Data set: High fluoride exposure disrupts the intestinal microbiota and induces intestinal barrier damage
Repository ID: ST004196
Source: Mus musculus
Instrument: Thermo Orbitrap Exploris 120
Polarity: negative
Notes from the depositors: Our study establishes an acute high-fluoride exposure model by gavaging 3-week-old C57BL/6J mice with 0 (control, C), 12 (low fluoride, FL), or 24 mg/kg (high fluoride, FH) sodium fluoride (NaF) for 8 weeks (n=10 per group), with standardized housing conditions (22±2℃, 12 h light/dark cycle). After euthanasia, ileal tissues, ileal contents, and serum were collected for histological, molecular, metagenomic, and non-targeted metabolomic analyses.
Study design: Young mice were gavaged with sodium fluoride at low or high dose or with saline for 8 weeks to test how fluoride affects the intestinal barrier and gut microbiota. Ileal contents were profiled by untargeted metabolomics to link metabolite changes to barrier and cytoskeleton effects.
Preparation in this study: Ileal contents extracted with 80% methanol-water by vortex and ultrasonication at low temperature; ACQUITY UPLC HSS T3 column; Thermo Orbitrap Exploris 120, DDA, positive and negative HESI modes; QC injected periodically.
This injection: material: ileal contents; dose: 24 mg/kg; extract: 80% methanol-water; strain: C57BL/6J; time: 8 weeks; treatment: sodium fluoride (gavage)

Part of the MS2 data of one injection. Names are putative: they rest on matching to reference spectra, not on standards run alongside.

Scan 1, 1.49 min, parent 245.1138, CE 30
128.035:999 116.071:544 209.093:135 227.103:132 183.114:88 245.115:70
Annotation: The ion is C10H17N2O5-. Likely class: Carboxylic acids and derivatives.
Peak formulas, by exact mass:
- m/z 116.071 C5H10NO2- (loss of C5H7NO3)
- m/z 128.035 C5H6NO3- (loss of C5H11NO2)
- m/z 183.114 C9H15N2O2- (loss of CH2O3)
- m/z 209.093 C10H13N2O3- (loss of 2 H2O)
- m/z 227.103 C10H15N2O4- (loss of H2O)
- m/z 245.115 C10H17N2O5- (precursor)

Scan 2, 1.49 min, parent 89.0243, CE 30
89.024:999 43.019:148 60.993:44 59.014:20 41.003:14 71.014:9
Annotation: The ion is C3H5O3-. May be an in-source fragment.
Peak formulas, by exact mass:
- m/z 41.003 C2HO- (loss of CH4O2)
- m/z 43.019 C2H3O- (loss of CH2O2)
- m/z 59.014 C2H3O2- (loss of CH2O)
- m/z 60.993 CHO3- (loss of C2H4)
- m/z 71.014 C3H3O2- (loss of H2O)
- m/z 89.024 C3H5O3- (precursor)

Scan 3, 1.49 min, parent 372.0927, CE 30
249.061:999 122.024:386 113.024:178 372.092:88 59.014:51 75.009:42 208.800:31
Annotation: The ion is C15H18NO10-. Likely class: Organooxygen compounds.
Peak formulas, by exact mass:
- m/z 59.014 C2H3O2-
- m/z 75.009 C2H3O3-
- m/z 113.024 C5H5O3-
- m/z 122.024 C6H4NO2-
- m/z 249.061 C9H13O8- (loss of C6H5NO2)
- m/z 372.092 C15H18NO10- (precursor)

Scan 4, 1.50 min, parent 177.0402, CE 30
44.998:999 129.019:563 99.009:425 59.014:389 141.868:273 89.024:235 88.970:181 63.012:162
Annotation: The ion is C6H9O6-.
Peak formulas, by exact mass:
- m/z 44.998 CHO2- (loss of C5H8O4)
- m/z 59.014 C2H3O2- (loss of C4H6O4)
- m/z 89.024 C3H5O3- (loss of C3H4O3)
- m/z 99.009 C4H3O3- (loss of C2H6O3)
- m/z 129.019 C5H5O4- (loss of CH4O2)

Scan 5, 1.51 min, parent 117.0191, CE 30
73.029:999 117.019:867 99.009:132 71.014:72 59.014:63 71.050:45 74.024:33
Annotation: The ion is C4H5O4-.
Peak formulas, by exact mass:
- m/z 59.014 C2H3O2- (loss of C2H2O2)
- m/z 71.014 C3H3O2- (loss of CH2O2)
- m/z 73.029 C3H5O2- (loss of CO2)
- m/z 99.009 C4H3O3- (loss of H2O)
- m/z 117.019 C4H5O4- (precursor)

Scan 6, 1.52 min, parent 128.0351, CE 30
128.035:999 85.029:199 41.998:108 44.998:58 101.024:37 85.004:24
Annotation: The ion is C5H6NO3-. May be an in-source fragment.
Peak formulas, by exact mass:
- m/z 41.998 CNO- (loss of C4H6O2)
- m/z 44.998 CHO2- (loss of C4H5NO)
- m/z 85.029 C4H5O2- (loss of HNCO)
- m/z 101.024 C4H5O3- (loss of HCN)
- m/z 128.035 C5H6NO3- (precursor)

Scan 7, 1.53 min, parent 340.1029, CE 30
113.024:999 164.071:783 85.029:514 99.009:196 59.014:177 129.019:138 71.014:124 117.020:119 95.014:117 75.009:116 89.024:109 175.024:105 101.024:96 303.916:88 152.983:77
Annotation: Level 3: related to the [M-H]- ion of Acetaminophen glucuronide, CC(=O)Nc1ccc(OC2OC(C(=O)O)C(O)C(O)C2O)cc1, with +CH2 (+14.0157 Da). 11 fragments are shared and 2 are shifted. That gives C15H19NO8 ([M-H]-). Suggests one more CH2 (methylated form or homolog).
Peak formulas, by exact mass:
- m/z 59.014 C2H3O2-
- m/z 71.014 C3H3O2-
- m/z 75.009 C2H3O3-
- m/z 85.029 C4H5O2-
- m/z 89.024 C3H5O3-
- m/z 95.014 C5H3O2-
- m/z 99.009 C4H3O3-
- m/z 101.024 C4H5O3-
- m/z 113.024 C5H5O3-
- m/z 117.020 C4H5O4-
- m/z 129.019 C5H5O4-
- m/z 164.071 C9H10NO2- (loss of C6H8O6)
- m/z 175.024 C6H7O6- (loss of C9H11NO2)

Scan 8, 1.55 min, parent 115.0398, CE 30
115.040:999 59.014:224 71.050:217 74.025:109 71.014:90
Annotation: The ion is C5H7O3-.
Peak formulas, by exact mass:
- m/z 59.014 C2H3O2- (loss of C3H4O)
- m/z 71.014 C3H3O2- (loss of C2H4O)
- m/z 71.050 C4H7O- (loss of CO2)
- m/z 115.040 C5H7O3- (precursor)

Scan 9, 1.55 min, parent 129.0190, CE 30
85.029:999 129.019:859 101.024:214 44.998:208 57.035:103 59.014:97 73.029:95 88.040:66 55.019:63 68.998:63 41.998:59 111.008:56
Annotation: The ion is C5H5O4-. May be an in-source fragment.
Peak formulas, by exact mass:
- m/z 44.998 CHO2- (loss of C4H4O2)
- m/z 55.019 C3H3O- (loss of C2H2O3)
- m/z 57.035 C3H5O- (loss of C2O3)
- m/z 59.014 C2H3O2- (loss of C3H2O2)
- m/z 68.998 C3HO2- (loss of C2H4O2)
- m/z 73.029 C3H5O2- (loss of C2O2)
- m/z 85.029 C4H5O2- (loss of CO2)
- m/z 101.024 C4H5O3- (loss of CO)
- m/z 111.008 C5H3O3- (loss of H2O)
- m/z 129.019 C5H5O4- (precursor)

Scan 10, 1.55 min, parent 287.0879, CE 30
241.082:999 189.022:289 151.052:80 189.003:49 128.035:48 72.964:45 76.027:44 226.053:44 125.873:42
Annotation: The ion is C11H15N2O7-. Likely class: Pyrimidine nucleosides. Another ion of the same compound would help confirm this.
Peak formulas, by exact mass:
- m/z 128.035 C5H6NO3- (loss of C6H9NO4)
- m/z 151.052 C7H7N2O2- (loss of C4H8O5)
- m/z 189.003 C6H5O7- (loss of C5H10N2)
- m/z 241.082 C10H13N2O5- (loss of CH2O2)

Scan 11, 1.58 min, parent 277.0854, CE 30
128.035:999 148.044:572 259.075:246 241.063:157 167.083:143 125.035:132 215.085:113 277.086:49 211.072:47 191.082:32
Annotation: Putatively gamma-Glutamylmethionine (C10H18N2O5S, [M-H]-): CSCCC(N=C(O)CCC(N)C(=O)O)C(=O)O A positional isomer or stereoisomer could give the same spectrum. Class: Organic acids and derivatives > Carboxylic acids and derivatives.
Peak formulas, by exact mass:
- m/z 128.035 C5H6NO3- (loss of C5H11NO2S)
- m/z 148.044 C5H10NO2S- (loss of C5H7NO3)
- m/z 167.083 C8H11N2O2- (loss of C2H6O3S)
- m/z 211.072 C9H11N2O4- (loss of CH6OS)
- m/z 215.085 C9H15N2O2S- (loss of CH2O3)
- m/z 259.075 C10H15N2O4S- (loss of H2O)
- m/z 277.086 C10H17N2O5S- (precursor)

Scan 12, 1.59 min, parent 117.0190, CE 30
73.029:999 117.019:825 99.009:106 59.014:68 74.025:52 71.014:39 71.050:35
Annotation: The ion is C4H5O4-.
Peak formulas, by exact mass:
- m/z 59.014 C2H3O2- (loss of C2H2O2)
- m/z 73.029 C3H5O2- (loss of CO2)
- m/z 99.009 C4H3O3- (loss of H2O)
- m/z 117.019 C4H5O4- (precursor)

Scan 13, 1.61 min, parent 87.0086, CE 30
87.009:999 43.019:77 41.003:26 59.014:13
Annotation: The ion is C3H3O3-.
Peak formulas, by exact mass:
- m/z 41.003 C2HO- (loss of CH2O2)
- m/z 43.019 C2H3O- (loss of CO2)
- m/z 59.014 C2H3O2- (loss of CO)
- m/z 87.009 C3H3O3- (precursor)

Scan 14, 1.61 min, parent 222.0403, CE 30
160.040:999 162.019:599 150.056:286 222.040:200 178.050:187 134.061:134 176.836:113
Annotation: The ion is C10H8NO5-. Likely class: Indoles and derivatives.
Peak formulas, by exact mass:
- m/z 134.061 C8H8NO- (loss of C2O4)
- m/z 150.056 C8H8NO2- (loss of C2O3)
- m/z 160.040 C9H6NO2- (loss of CH2O3)
- m/z 178.050 C9H8NO3- (loss of CO2)
- m/z 222.040 C10H8NO5- (precursor)

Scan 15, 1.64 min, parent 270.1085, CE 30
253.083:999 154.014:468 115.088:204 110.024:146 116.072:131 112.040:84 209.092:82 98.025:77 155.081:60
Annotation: Ion formula probably C11H16N3O5-. Likely class: Carboxylic acids and derivatives.
Peak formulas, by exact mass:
- m/z 98.025 C4H4NO2- (loss of C7H12N2O3)
- m/z 110.024 C5H4NO2- (loss of C6H12N2O3)
- m/z 112.040 C5H6NO2- (loss of C6H10N2O3)
- m/z 115.088 C5H11N2O- (loss of C6H5NO4)
- m/z 116.072 C5H10NO2- (loss of C6H6N2O3)
- m/z 154.014 C6H4NO4- (loss of C5H12N2O)
- m/z 209.092 C10H13N2O3- (loss of CH3NO2)
- m/z 253.083 C11H13N2O5- (loss of NH3)

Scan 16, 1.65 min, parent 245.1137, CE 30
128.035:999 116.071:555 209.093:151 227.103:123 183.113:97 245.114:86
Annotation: The ion is C10H17N2O5-. Likely class: Carboxylic acids and derivatives.
Peak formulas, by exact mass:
- m/z 116.071 C5H10NO2- (loss of C5H7NO3)
- m/z 128.035 C5H6NO3- (loss of C5H11NO2)
- m/z 183.113 C9H15N2O2- (loss of CH2O3)
- m/z 209.093 C10H13N2O3- (loss of 2 H2O)
- m/z 227.103 C10H15N2O4- (loss of H2O)
- m/z 245.114 C10H17N2O5- (precursor)

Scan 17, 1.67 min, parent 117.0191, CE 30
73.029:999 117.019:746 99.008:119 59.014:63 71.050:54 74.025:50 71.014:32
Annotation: The ion is C4H5O4-.
Peak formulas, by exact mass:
- m/z 59.014 C2H3O2- (loss of C2H2O2)
- m/z 73.029 C3H5O2- (loss of CO2)
- m/z 99.008 C4H3O3- (loss of H2O)
- m/z 117.019 C4H5O4- (precursor)

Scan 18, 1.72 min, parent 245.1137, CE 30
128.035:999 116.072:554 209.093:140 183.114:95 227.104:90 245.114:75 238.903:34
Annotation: The ion is C10H17N2O5-. Likely class: Carboxylic acids and derivatives.
Peak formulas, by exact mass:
- m/z 116.072 C5H10NO2- (loss of C5H7NO3)
- m/z 128.035 C5H6NO3- (loss of C5H11NO2)
- m/z 183.114 C9H15N2O2- (loss of CH2O3)
- m/z 209.093 C10H13N2O3- (loss of 2 H2O)
- m/z 227.104 C10H15N2O4- (loss of H2O)
- m/z 245.114 C10H17N2O5- (precursor)

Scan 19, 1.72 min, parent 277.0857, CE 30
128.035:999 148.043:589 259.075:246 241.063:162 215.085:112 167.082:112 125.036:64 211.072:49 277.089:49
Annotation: gamma-Glutamylmethionine, C10H18N2O5S, [M-H]-, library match (level 2). SMILES N(=C(O)CCC(N)C(=O)O)C(CCSC)C(=O)O. Compound class: Organic acids and derivatives / Carboxylic acids and derivatives.
Peak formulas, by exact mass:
- m/z 128.035 C5H6NO3- (loss of C5H11NO2S)
- m/z 148.043 C5H10NO2S- (loss of C5H7NO3)
- m/z 167.082 C8H11N2O2- (loss of C2H6O3S)
- m/z 211.072 C9H11N2O4- (loss of CH6OS)
- m/z 215.085 C9H15N2O2S- (loss of CH2O3)
- m/z 259.075 C10H15N2O4S- (loss of H2O)
- m/z 277.089 C10H17N2O5S- (precursor)

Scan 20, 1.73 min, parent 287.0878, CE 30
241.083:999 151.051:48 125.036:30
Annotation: The ion is C11H15N2O7-. Likely class: Pyrimidine nucleosides.
Peak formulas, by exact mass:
- m/z 151.051 C7H7N2O2- (loss of C4H8O5)
- m/z 241.083 C10H13N2O5- (loss of CH2O2)

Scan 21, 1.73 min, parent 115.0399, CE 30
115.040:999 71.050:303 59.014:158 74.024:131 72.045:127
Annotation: The ion is C5H7O3-.
Peak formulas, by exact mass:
- m/z 59.014 C2H3O2- (loss of C3H4O)
- m/z 71.050 C4H7O- (loss of CO2)
- m/z 115.040 C5H7O3- (precursor)

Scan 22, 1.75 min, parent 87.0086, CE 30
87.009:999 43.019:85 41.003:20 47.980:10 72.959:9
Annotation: The ion is C3H3O3-.
Peak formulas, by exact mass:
- m/z 41.003 C2HO- (loss of CH2O2)
- m/z 43.019 C2H3O- (loss of CO2)
- m/z 87.009 C3H3O3- (precursor)

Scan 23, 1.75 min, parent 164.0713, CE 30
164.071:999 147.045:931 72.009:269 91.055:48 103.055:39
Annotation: Phenylalanine, NC(Cc1ccccc1)C(=O)O; C9H11NO2, [M-H]-. No standard was run. Likely class: Carboxylic acids and derivatives.
Structure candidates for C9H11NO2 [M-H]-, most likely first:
- 0.97 Phenylalanine, NC(Cc1ccccc1)C(=O)O
- 0.03 none of these
Peak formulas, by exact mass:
- m/z 72.009 C2H2NO2- (loss of C7H8)
- m/z 91.055 C7H7- from *Cc1ccccc1
- m/z 103.055 C8H7- (loss of CH3NO2)
- m/z 147.045 C9H7O2- (loss of NH3)
- m/z 164.071 C9H10NO2- (precursor)

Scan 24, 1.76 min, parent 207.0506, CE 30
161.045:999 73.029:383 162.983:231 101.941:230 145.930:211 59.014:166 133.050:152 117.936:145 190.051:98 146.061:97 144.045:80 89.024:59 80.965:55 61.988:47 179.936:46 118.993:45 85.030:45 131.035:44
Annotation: The ion is C7H11O7-.
Peak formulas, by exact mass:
- m/z 59.014 C2H3O2- (loss of C5H8O5)
- m/z 73.029 C3H5O2- (loss of C4H6O5)
- m/z 85.030 C4H5O2- (loss of C3H6O5)
- m/z 89.024 C3H5O3- (loss of C4H6O4)
- m/z 131.035 C5H7O4- (loss of C2H4O3)
- m/z 133.050 C5H9O4- (loss of C2H2O3)
- m/z 161.045 C6H9O5- (loss of CH2O2)

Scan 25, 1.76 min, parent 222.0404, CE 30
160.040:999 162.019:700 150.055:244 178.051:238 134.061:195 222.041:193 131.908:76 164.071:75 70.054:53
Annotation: The ion is C10H8NO5-. Likely class: Indoles and derivatives.
Peak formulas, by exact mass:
- m/z 134.061 C8H8NO- (loss of C2O4)
- m/z 150.055 C8H8NO2- (loss of C2O3)
- m/z 160.040 C9H6NO2- (loss of CH2O3)
- m/z 178.051 C9H8NO3- (loss of CO2)
- m/z 222.041 C10H8NO5- (precursor)

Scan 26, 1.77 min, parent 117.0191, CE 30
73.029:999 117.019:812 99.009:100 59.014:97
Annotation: The ion is C4H5O4-.
Peak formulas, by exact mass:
- m/z 59.014 C2H3O2- (loss of C2H2O2)
- m/z 73.029 C3H5O2- (loss of CO2)
- m/z 99.009 C4H3O3- (loss of H2O)
- m/z 117.019 C4H5O4- (precursor)

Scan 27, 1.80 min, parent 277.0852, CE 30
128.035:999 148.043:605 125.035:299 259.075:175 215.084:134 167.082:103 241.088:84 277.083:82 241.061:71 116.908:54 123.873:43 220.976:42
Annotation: [M-H]- of gamma-Glutamylmethionine (C10H18N2O5S); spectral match. CSCCC(N=C(O)CCC(N)C(=O)O)C(=O)O Isomers are not excluded. Class: Organic acids and derivatives / Carboxylic acids and derivatives.
Peak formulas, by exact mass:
- m/z 128.035 C5H6NO3- (loss of C5H11NO2S)
- m/z 148.043 C5H10NO2S- (loss of C5H7NO3)
- m/z 167.082 C8H11N2O2- (loss of C2H6O3S)
- m/z 259.075 C10H15N2O4S- (loss of H2O)
- m/z 277.083 C10H17N2O5S- (precursor)

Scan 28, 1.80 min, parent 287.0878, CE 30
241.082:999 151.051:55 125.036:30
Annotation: The ion is C11H15N2O7-. Likely class: Pyrimidine nucleosides.
Peak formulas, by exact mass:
- m/z 151.051 C7H7N2O2- (loss of C4H8O5)
- m/z 241.082 C10H13N2O5- (loss of CH2O2)

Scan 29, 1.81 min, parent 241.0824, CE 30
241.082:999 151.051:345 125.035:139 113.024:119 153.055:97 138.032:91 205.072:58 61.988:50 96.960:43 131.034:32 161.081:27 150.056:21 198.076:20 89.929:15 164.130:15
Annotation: The ion is C10H13N2O5-. Likely class: Pyrimidine nucleosides.
Peak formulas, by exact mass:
- m/z 113.024 C5H5O3- (loss of C5H8N2O2)
- m/z 125.035 C5H5N2O2- (loss of C5H8O3)
- m/z 131.034 C5H7O4- (loss of C5H6N2O)
- m/z 138.032 C7H6O3-•
- m/z 150.056 C8H8NO2- (loss of C2H5NO3)
- m/z 151.051 C7H7N2O2- (loss of C3H6O3)
- m/z 198.076 C9H12NO4- (loss of HNCO)
- m/z 241.082 C10H13N2O5- (precursor)
